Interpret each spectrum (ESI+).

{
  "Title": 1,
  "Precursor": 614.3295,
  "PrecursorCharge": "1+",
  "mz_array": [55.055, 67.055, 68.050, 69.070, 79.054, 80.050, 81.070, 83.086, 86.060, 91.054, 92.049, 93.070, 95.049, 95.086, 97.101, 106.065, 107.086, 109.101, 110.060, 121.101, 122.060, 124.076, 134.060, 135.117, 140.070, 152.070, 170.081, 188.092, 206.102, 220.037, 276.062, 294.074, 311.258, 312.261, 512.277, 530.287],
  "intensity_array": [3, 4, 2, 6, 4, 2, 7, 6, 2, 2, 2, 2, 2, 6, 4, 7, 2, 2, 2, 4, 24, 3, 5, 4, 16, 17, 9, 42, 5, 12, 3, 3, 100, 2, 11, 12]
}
Assigned ions: 311.258 C19H35O3+, 220.037 C7H11NO5P+, 188.092 C8H14NO4+, 152.070 C8H10NO2+, 140.070 C7H10NO2+, 122.060 C7H8NO+. Ion C27H53NO12P+, likely [M+H]+ of C27H52NO12P; structure open. Likely class: Glycerophospholipids. It comes off at 5.6 min.
Structure candidates for C27H52NO12P [M+H]+, most likely first: CCCCCCC=CCCCCCCCC(=O)OCC(O)COP(=O)(O)OCCNCC1(O)OCC(O)C(O)C1O (in silico) 0.13; CCCCCCC=CCCCCCCCC(=O)OC(CO)COP(=O)(O)OCCNCC1(O)OCC(O)C(O)C1O (in silico) 0.06; not listed 0.81

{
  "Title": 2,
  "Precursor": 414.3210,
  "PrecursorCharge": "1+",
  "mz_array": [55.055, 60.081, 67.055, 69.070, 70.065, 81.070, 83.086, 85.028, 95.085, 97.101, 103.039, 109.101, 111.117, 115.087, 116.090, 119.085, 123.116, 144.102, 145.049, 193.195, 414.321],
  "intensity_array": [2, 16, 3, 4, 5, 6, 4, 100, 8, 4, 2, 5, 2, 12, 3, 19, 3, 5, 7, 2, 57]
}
Main product ions: 145.049 C6H9O4+, 119.085 C9H11+, 95.085 C7H11+, 85.028 C4H5O2+, 81.070 C6H9+, 60.081 C3H10N+. Fragments are those of a acylcarnitine. Mass fits CAR 16:1;O, C23H43NO5, as [M+H]+. It comes off at 5.7 min.

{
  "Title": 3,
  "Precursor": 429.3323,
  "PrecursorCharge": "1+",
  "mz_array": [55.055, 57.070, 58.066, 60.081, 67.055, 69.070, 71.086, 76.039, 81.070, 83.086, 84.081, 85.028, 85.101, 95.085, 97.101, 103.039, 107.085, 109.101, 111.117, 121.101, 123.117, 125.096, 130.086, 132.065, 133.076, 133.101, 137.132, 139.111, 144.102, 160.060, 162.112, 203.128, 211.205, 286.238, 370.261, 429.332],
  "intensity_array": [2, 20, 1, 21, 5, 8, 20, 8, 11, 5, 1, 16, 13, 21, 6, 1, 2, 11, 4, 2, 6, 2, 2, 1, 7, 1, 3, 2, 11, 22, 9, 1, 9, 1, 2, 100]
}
Assigned ions: 160.060 C6H10NO4+, 95.085 C7H11+, 85.028 C4H5O2+, 71.086 C5H11+, 60.081 C3H10N+, 57.070 C4H9+. Ion C23H45N2O5+, likely [M+H]+ of C23H44N2O5; structure open. Likely class: Carboxylic acids and derivatives. It comes off at 5.7 min.
Structure candidates for C23H44N2O5 [M+H]+, most likely first: CCCCCCCCCCCCCC(=O)NCC(=O)OC(CC(=O)[O-])C[N+](C)(C)C (in silico) 0.22; not listed 0.78

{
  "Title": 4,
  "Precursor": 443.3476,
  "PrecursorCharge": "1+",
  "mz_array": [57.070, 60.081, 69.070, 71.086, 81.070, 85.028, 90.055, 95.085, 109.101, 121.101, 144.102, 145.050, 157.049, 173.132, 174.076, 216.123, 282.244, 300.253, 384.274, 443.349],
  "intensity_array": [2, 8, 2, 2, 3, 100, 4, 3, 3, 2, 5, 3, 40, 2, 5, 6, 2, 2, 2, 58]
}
Fragments: 157.049 C7H9O4+, 85.028 C4H5O2+, 60.081 C3H10N+. Ion C24H47N2O5+, likely [M+H]+ of C24H46N2O5; structure open. It comes off at 5.7 min.
Structure candidates for C24H46N2O5 [M+H]+, most likely first: CCCCCCCCCCCCCC(=O)NCCC(=O)OC(CC(=O)[O-])C[N+](C)(C)C (in silico) 0.25; not listed 0.75

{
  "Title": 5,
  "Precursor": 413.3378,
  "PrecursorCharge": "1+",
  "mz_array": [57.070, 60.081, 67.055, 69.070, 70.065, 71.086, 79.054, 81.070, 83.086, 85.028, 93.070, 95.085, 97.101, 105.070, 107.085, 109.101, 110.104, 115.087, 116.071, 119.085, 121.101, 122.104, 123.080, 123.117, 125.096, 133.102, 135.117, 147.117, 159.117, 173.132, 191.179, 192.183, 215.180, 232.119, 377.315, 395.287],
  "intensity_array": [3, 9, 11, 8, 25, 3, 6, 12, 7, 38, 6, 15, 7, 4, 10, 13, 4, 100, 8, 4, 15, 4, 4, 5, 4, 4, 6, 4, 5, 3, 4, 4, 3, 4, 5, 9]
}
Fragments: 115.087 C5H11N2O+, 85.028 C4H5O2+. Ion C23H45N2O4+, likely [M+H]+ of C23H44N2O4; structure open. Likely class: Carboxylic acids and derivatives. It comes off at 5.7 min.

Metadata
Source given for the study: environmental samples
Acquired on: Q Exactive
Method: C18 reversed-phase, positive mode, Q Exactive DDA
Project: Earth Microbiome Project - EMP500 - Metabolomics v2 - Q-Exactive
